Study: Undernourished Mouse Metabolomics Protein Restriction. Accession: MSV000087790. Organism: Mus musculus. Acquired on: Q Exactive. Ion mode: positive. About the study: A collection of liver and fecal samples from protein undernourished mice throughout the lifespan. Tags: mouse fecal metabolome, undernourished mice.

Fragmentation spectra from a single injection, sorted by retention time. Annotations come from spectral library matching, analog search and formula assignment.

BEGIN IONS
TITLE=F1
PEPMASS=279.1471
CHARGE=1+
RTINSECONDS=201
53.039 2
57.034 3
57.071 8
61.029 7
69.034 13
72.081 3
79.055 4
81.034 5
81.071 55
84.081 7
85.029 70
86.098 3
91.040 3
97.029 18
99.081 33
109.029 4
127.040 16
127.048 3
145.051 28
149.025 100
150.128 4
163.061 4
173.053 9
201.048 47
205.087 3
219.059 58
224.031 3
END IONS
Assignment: Likely formula C12H22O7 ([M+H]+, ion C12H23O7+). Likely class: Organooxygen compounds. Confidence 0.99.
Structure candidates for C12H22O7 [M+H]+, most likely first: OCC1OC(OC2CCC(O)CC2)C(O)C(O)C1O: 0.14; OCC1OC(OC2CCCCC2O)C(O)C(O)C1O (in silico): 0.09; something else: 0.77
Fragment ions: 163.061 = C6H11O5+; 149.025 = C8H5O3+; 145.051 = C6H9O4+; 127.040 = C6H7O3+; 109.029 = C6H5O2+; 99.081 = C6H11O+; 97.029 = C5H5O2+; 85.029 = C4H5O2+; 81.071 = C6H9+; 81.034 = C5H5O+; 69.034 = C4H5O+; 61.029 = C2H5O2+; 57.071 = C4H9+

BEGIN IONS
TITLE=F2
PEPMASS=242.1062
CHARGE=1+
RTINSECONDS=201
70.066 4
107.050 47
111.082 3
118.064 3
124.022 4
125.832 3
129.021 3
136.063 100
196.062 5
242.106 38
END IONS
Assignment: Likely formula C12H11N5O ([M+H]+, ion C12H12N5O+). Likely class: Imidazopyrimidines. Confidence 0.96.
Fragment ions: 242.106 = C12H12N5O+ (precursor); 196.062 = C10H6N5+ (C2H6O lost); 136.063 = C5H6N5+; 107.050 = C7H7O+

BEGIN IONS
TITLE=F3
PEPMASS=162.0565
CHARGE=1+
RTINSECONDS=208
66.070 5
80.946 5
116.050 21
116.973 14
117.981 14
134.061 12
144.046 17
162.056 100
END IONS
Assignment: Likely formula C9H7NO2 ([M+H]+, ion C9H8NO2+). Likely class: Quinolines and derivatives. Confidence 0.92.
Structure candidates for C9H7NO2 [M+H]+, most likely first: Quinoline-4,8-diol, Oc1ccnc2c(O)cccc12: 0.06; quinoline-2,6-diol, Oc1ccc2nc(O)ccc2c1: 0.05; 1,5-isoquinolinediol, O=c1[nH]ccc2c(O)cccc12: 0.04; 4,6-Dihydroxyquinoline, O=c1cc[nH]c2ccc(O)cc12: 0.04; something else: 0.81
Fragment ions: 162.056 = C9H8NO2+ (precursor); 144.046 = C9H6NO+ (H2O lost); 134.061 = C8H8NO+ (CO lost); 116.050 = C8H6N+ (CH2O2 lost)

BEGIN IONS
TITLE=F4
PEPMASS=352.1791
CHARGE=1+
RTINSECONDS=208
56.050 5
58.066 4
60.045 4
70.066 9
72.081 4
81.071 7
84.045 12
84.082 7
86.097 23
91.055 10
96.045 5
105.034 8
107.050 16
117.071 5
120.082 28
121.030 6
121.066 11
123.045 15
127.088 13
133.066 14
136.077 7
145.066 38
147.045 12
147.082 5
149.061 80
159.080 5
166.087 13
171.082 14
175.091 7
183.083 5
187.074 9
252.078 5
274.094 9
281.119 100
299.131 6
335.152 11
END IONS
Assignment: Composition C18H26NO6+; not identified further. Confidence 0.98.
Fragment ions: 335.152 = C18H23O6+ (NH3 lost); 299.131 = C18H19O4+ (2 H2O + NH3 lost); 281.119 = C18H17O3+ (H9NO3 lost); 183.083 = C13H11O+; 171.082 = C12H11O+; 166.087 = C9H12NO2+; 159.080 = C11H11O+; 149.061 = C9H9O2+; 147.082 = C10H11O+; 147.045 = C9H7O2+; 145.066 = C10H9O+; 133.066 = C9H9O+; 123.045 = C7H7O2+; 121.066 = C8H9O+; 121.030 = C7H5O2+; 117.071 = C9H9+; 107.050 = C7H7O+; 105.034 = C7H5O+; 91.055 = C7H7+; 81.071 = C6H9+

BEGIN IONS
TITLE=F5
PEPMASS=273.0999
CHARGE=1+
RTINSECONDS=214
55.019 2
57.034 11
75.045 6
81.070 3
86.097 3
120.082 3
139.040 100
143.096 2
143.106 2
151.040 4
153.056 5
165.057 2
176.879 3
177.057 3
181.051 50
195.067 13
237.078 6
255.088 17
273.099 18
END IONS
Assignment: Likely formula C12H16O7 ([M+H]+, ion C12H17O7+). Likely class: Glycerolipids. Confidence 0.93.
Fragment ions: 273.099 = C12H17O7+ (precursor); 255.088 = C12H15O6+ (H2O lost); 237.078 = C12H13O5+ (2 H2O lost); 195.067 = C10H11O4+ (C2H6O3 lost); 181.051 = C9H9O4+ (C3H8O3 lost); 153.056 = C8H9O3+; 151.040 = C8H7O3+; 139.040 = C7H7O3+; 75.045 = C3H7O2+; 57.034 = C3H5O+

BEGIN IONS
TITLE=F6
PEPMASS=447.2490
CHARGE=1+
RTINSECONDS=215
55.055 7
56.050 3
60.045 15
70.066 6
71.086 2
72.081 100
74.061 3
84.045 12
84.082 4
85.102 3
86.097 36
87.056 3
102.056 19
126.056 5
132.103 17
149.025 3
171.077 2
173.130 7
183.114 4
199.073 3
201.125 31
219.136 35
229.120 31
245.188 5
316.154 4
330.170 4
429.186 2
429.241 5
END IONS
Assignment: Likely formula C19H34N4O8 ([M+H]+, ion C19H35N4O8+). Confidence 0.99.
Structure candidates for C19H34N4O8 [M+H]+, most likely first: CC(C)CC(NC(=O)C(CO)NC(=O)C(CCC(=O)O)NC(=O)C(N)C(C)C)C(=O)O (in silico): 0.19; something else: 0.81
Fragment ions: 429.241 = C19H33N4O7+ (H2O lost); 245.188 = C12H25N2O3+; 229.120 = C10H17N2O4+; 219.136 = C9H19N2O4+; 201.125 = C9H17N2O3+; 173.130 = C8H17N2O2+; 132.103 = C6H14NO2+; 126.056 = C6H8NO2+; 102.056 = C4H8NO2+; 86.097 = C5H12N+; 84.082 = C5H10N+; 84.045 = C4H6NO+; 72.081 = C4H10N+; 70.066 = C4H8N+; 60.045 = C2H6NO+; 55.055 = C4H7+

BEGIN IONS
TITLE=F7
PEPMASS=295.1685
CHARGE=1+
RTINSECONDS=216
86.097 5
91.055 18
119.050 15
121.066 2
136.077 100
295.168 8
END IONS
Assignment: H-Tyr-Leu-OH, CC(C)CC(NC(=O)C(N)Cc1ccc(O)cc1)C(=O)O or a close isomer (C15H22N2O4, [M+H]+). Likely class: Carboxylic acids and derivatives. Confidence 0.95.
Structure candidates for C15H22N2O4 [M+H]+, most likely first: H-Tyr-Leu-OH, CC(C)CC(NC(=O)C(N)Cc1ccc(O)cc1)C(=O)O: 0.40; H-Tyr-Ile-OH, CCC(C)C(NC(=O)C(N)Cc1ccc(O)cc1)C(=O)O: 0.09; something else: 0.51
Fragment ions: 295.168 = C15H23N2O4+ (precursor); 136.077 = C8H10NO+; 119.050 = C8H7O+; 91.055 = C7H7+; 86.097 = C5H12N+

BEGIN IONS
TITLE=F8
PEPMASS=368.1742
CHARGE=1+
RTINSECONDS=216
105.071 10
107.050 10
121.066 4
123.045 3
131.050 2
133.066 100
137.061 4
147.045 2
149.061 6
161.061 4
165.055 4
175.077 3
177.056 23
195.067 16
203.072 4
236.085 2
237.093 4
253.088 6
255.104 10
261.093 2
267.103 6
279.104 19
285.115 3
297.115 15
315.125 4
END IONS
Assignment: Likely formula C18H22O7 ([M+NH4]+, ion C18H26NO7+). Confidence 0.98.
Structure candidates for C18H22O7 [M+NH4]+, most likely first: Oc1ccc(C(O)C(O)COCC(O)C(O)c2ccc(O)cc2)cc1: 0.21; OCC(O)C(O)c1ccc(OC(CO)C(O)c2ccccc2)c(O)c1 (in silico): 0.03; something else: 0.76
Fragment ions: 297.115 = C18H17O4+ (H9NO3 lost); 279.104 = C18H15O3+ (H11NO4 lost); 267.103 = C17H15O3+; 255.104 = C16H15O3+; 253.088 = C16H13O3+; 195.067 = C10H11O4+; 177.056 = C10H9O3+; 165.055 = C9H9O3+; 149.061 = C9H9O2+; 137.061 = C8H9O2+; 133.066 = C9H9O+; 121.066 = C8H9O+; 107.050 = C7H7O+; 105.071 = C8H9+

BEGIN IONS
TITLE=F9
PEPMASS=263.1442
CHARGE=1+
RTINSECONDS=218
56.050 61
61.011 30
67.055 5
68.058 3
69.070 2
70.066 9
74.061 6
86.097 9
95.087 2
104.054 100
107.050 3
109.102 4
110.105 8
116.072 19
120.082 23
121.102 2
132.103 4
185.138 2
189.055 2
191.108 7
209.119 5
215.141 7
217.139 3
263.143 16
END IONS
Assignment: Likely formula C11H22N2O3S ([M+H]+, ion C11H23N2O3S+). Likely class: Carboxylic acids and derivatives. Confidence 0.96.
Structure candidates for C11H22N2O3S [M+H]+, most likely first: methionylisoleucine, CCC(C)C(NC(=O)C(N)CCSC)C(=O)O: 0.30; Met-Leu, CSCCC(N)C(=O)NC(CC(C)C)C(=O)O: 0.17; something else: 0.53
Fragment ions: 263.143 = C11H23N2O3S+ (precursor); 215.141 = C10H19N2O3+ (CH4S lost); 120.082 = C8H10N+; 116.072 = C5H10NO2+; 104.054 = C4H10NS+; 86.097 = C5H12N+; 74.061 = C3H8NO+; 70.066 = C4H8N+; 67.055 = C5H7+; 61.011 = C2H5S+; 56.050 = C3H6N+

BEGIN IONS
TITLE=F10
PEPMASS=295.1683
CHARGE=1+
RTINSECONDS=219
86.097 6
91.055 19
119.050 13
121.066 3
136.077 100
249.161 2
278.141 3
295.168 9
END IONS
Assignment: H-Tyr-Leu-OH, CC(C)CC(NC(=O)C(N)Cc1ccc(O)cc1)C(=O)O or a close isomer (C15H22N2O4, [M+H]+). Likely class: Carboxylic acids and derivatives. Confidence 0.95.
Structure candidates for C15H22N2O4 [M+H]+, most likely first: H-Tyr-Leu-OH, CC(C)CC(NC(=O)C(N)Cc1ccc(O)cc1)C(=O)O: 0.40; H-Tyr-Ile-OH, CCC(C)C(NC(=O)C(N)Cc1ccc(O)cc1)C(=O)O: 0.09; something else: 0.51
Fragment ions: 295.168 = C15H23N2O4+ (precursor); 136.077 = C8H10NO+; 119.050 = C8H7O+; 91.055 = C7H7+; 86.097 = C5H12N+

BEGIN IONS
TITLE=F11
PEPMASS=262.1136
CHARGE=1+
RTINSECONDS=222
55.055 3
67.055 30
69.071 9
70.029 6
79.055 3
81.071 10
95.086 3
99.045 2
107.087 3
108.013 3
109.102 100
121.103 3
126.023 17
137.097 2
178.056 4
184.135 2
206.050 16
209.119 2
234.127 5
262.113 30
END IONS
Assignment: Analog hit: FA 9:2 | [M+H]+ | delta +107.0041 | +C2H5NO2S. Ion C11H20NO4S+, neutral C11H19NO4S. The formula is firmer than the structure.
Fragment ions: 262.113 = C11H20NO4S+ (precursor); 206.050 = C7H12NO4S+ (C4H8 lost); 178.056 = C6H12NO3S+ (C5H8O lost); 137.097 = C9H13O+; 109.102 = C8H13+; 107.087 = C8H11+; 99.045 = C5H7O2+; 95.086 = C7H11+; 81.071 = C6H9+; 79.055 = C6H7+; 69.071 = C5H9+; 67.055 = C5H7+; 55.055 = C4H7+

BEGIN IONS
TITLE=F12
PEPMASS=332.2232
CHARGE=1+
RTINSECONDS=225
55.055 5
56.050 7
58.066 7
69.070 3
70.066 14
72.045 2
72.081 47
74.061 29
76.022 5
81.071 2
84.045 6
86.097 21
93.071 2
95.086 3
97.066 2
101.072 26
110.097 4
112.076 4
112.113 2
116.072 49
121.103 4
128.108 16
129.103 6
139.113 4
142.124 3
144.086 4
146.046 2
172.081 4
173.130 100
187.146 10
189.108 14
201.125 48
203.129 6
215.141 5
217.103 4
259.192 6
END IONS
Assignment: Likely formula C15H29N3O5 ([M+H]+, ion C15H30N3O5+). Confidence 0.97.
Structure candidates for C15H29N3O5 [M+H]+, most likely first: Thr-Val-Ile, CCC(C)C(NC(=O)C(NC(=O)C(N)C(C)O)C(C)C)C(=O)O: 0.21; Thr-Val-Leu, CC(C)CC(NC(=O)C(NC(=O)C(N)C(C)O)C(C)C)C(=O)O: 0.17; something else: 0.62
Fragment ions: 259.192 = C14H27O4+ (CH3N3O lost); 215.141 = C10H19N2O3+; 201.125 = C9H17N2O3+; 187.146 = C9H19N2O2+; 173.130 = C8H17N2O2+; 129.103 = C6H13N2O+; 128.108 = C7H14NO+; 116.072 = C5H10NO2+; 112.076 = C6H10NO+; 110.097 = C7H12N+; 101.072 = C4H9N2O+; 86.097 = C5H12N+; 84.045 = C4H6NO+; 74.061 = C3H8NO+; 72.081 = C4H10N+; 70.066 = C4H8N+; 58.066 = C3H8N+; 56.050 = C3H6N+; 55.055 = C4H7+

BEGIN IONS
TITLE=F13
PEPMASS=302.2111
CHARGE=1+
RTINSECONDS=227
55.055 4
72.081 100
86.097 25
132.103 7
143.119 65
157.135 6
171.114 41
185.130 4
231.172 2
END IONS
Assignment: Likely formula C14H27N3O4 ([M+H]+, ion C14H28N3O4+). Confidence 0.99.
Structure candidates for C14H27N3O4 [M+H]+, most likely first: Ala-Val-Ile, CCC(C)C(NC(=O)C(NC(=O)C(C)N)C(C)C)C(=O)O: 0.18; Ala-Val-Leu, CC(C)CC(NC(=O)C(NC(=O)C(C)N)C(C)C)C(=O)O: 0.12; something else: 0.70
Fragment ions: 185.130 = C9H17N2O2+; 171.114 = C8H15N2O2+; 157.135 = C8H17N2O+; 143.119 = C7H15N2O+; 132.103 = C6H14NO2+; 86.097 = C5H12N+; 72.081 = C4H10N+

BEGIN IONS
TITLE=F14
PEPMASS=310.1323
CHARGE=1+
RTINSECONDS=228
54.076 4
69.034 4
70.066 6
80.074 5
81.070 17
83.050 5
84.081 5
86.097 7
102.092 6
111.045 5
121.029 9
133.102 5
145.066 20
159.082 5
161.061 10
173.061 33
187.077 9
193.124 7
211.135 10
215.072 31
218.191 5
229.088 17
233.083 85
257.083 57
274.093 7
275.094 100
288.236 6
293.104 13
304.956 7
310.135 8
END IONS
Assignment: Likely formula C15H16O6 ([M+NH4]+, ion C15H20NO6+). Confidence 0.96.
Fragment ions: 293.104 = C15H17O6+ (NH3 lost); 275.094 = C15H15O5+ (H2O + NH3 lost); 257.083 = C15H13O4+ (2 H2O + NH3 lost); 233.083 = C13H13O4+ (C2H7NO2 lost); 229.088 = C14H13O3+ (CH7NO3 lost); 215.072 = C13H11O3+ (C2H9NO3 lost); 211.135 = C12H19O3+ (C3HNO3 lost); 193.124 = C12H17O2+; 187.077 = C12H11O2+; 173.061 = C11H9O2+; 161.061 = C10H9O2+; 159.082 = C11H11O+; 145.066 = C10H9O+; 133.102 = C10H13+; 121.029 = C7H5O2+; 111.045 = C6H7O2+; 83.050 = C5H7O+; 81.070 = C6H9+; 69.034 = C4H5O+

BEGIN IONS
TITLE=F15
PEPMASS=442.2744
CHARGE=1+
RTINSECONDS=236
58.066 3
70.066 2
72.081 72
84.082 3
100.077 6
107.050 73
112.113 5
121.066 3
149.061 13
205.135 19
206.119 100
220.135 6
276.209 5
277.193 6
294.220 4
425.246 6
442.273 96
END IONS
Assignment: Likely formula C25H35N3O4 ([M+H]+, ion C25H36N3O4+). Likely class: Phenols. Confidence 0.98.
Structure candidates for C25H35N3O4 [M+H]+, most likely first: NCCCCN(CCCNC(=O)CCc1ccc(O)cc1)C(=O)CCc1ccc(O)cc1 (in silico): 0.17; O=C(CCc1ccc(O)cc1)NCCCCNCCCNC(=O)CCc1ccc(O)cc1 (in silico): 0.03; something else: 0.80
Fragment ions: 442.273 = C25H36N3O4+ (precursor); 425.246 = C25H33N2O4+ (NH3 lost); 277.193 = C16H25N2O2+; 276.209 = C16H26N3O+; 220.135 = C13H18NO2+; 206.119 = C12H16NO2+; 205.135 = C12H17N2O+; 149.061 = C9H9O2+; 112.113 = C7H14N+; 107.050 = C7H7O+; 100.077 = C5H10NO+; 72.081 = C4H10N+

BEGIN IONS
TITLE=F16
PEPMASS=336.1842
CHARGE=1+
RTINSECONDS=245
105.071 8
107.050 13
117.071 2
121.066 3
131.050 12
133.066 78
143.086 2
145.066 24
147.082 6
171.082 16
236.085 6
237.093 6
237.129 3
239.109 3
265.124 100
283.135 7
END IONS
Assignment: Likely formula C18H22O5 ([M+NH4]+, ion C18H26NO5+). Confidence 0.98.
Fragment ions: 283.135 = C18H19O3+ (2 H2O + NH3 lost); 265.124 = C18H17O2+ (H9NO3 lost); 237.093 = C16H13O2+ (C2H13NO3 lost); 171.082 = C12H11O+; 147.082 = C10H11O+; 145.066 = C10H9O+; 133.066 = C9H9O+; 131.050 = C9H7O+; 107.050 = C7H7O+; 105.071 = C8H9+

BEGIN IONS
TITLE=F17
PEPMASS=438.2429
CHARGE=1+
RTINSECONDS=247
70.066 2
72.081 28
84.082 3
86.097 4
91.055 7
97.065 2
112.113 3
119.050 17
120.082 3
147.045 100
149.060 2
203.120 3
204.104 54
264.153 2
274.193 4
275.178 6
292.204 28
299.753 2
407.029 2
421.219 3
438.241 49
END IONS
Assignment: Formula C25H31N3O4, ion [M+H]+. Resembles Dicoumaroyl Spermidine (O=C(C=Cc1ccc(O)cc1)NCCCCNCCCNC(=O)C=Cc1ccc(O)cc1) but not peak for peak; possibly an isomer. Class: Benzenoids / Benzene and substituted derivatives.
Fragment ions: 438.241 = C25H32N3O4+ (precursor); 292.204 = C16H26N3O2+; 275.178 = C16H23N2O2+; 274.193 = C16H24N3O+; 204.104 = C12H14NO2+; 203.120 = C12H15N2O+; 147.045 = C9H7O2+; 119.050 = C8H7O+; 72.081 = C4H10N+

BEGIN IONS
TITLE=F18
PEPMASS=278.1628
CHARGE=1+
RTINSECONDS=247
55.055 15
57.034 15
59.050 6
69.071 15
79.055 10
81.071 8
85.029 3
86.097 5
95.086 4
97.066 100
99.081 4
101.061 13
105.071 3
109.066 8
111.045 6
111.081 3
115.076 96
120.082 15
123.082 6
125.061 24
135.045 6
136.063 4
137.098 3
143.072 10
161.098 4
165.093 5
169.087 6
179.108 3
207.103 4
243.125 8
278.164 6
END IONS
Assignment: Likely formula C12H20O6 ([M+NH4]+, ion C12H24NO6+). Confidence 0.91.
Fragment ions: 278.164 = C12H24NO6+ (precursor); 243.125 = C12H19O5+ (H2O + NH3 lost); 169.087 = C9H13O3+; 165.093 = C10H13O2+; 161.098 = C11H13O+; 143.072 = C7H11O3+; 135.045 = C8H7O2+; 125.061 = C7H9O2+; 123.082 = C8H11O+; 115.076 = C6H11O2+; 111.045 = C6H7O2+; 109.066 = C7H9O+; 101.061 = C5H9O2+; 99.081 = C6H11O+; 97.066 = C6H9O+; 81.071 = C6H9+; 79.055 = C6H7+; 69.071 = C5H9+; 59.050 = C3H7O+; 57.034 = C3H5O+; 55.055 = C4H7+
